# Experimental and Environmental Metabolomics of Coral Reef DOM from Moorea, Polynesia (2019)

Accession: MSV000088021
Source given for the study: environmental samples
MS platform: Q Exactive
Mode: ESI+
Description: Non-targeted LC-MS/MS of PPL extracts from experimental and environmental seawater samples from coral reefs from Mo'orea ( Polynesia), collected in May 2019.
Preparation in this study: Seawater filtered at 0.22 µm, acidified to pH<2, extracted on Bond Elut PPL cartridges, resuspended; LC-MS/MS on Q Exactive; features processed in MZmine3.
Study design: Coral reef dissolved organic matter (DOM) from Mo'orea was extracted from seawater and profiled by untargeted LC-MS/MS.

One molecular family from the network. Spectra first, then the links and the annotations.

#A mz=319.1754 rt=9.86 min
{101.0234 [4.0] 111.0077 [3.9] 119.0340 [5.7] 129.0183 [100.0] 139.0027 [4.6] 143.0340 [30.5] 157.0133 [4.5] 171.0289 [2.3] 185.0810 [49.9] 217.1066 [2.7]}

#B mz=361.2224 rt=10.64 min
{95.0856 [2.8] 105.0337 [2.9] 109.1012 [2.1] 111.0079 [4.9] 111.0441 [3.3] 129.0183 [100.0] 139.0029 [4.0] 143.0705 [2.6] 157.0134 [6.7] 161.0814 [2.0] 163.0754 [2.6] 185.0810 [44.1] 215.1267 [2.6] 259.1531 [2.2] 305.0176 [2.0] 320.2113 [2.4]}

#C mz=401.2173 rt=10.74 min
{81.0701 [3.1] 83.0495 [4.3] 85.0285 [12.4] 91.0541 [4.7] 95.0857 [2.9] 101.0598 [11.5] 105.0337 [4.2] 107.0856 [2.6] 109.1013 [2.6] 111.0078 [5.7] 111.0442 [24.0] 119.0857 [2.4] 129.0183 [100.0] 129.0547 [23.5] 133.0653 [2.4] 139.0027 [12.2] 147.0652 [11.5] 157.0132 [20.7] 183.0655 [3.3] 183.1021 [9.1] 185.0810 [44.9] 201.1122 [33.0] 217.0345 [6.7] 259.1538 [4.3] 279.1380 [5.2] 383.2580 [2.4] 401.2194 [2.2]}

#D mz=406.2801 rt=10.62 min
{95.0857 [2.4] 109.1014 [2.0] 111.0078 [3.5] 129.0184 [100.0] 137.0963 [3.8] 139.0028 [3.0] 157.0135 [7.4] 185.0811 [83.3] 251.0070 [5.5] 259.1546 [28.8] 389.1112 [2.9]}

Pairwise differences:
D - B: 45.0577 (+C2H7N)
B - A: 42.0469 (+C3H6)
C - B: 39.9949 (+C2O)

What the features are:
B: Tributyl citrate, CCCCOC(=O)CC(O)(CC(=O)OCCCC)C(=O)OCCCC or a close isomer (C18H32O7, [M+H]+). Class: Carboxylic acids and derivatives.
D: Fragments: 259.1546 C13H23O5+, 185.0811 C9H13O4+, 157.0135 C6H5O5+, 129.0184 C5H5O4+. Ion C20H40NO7+, likely [M+NH4]+ of C20H36O7; structure open. Class: Carboxylic acids and derivatives. Confidence 0.99.
A: Ion C15H27O7+, likely [M+H]+ of C15H26O7; structure open. Class: Carboxylic acids and derivatives.
C: Tentative composition C20H33O8+.
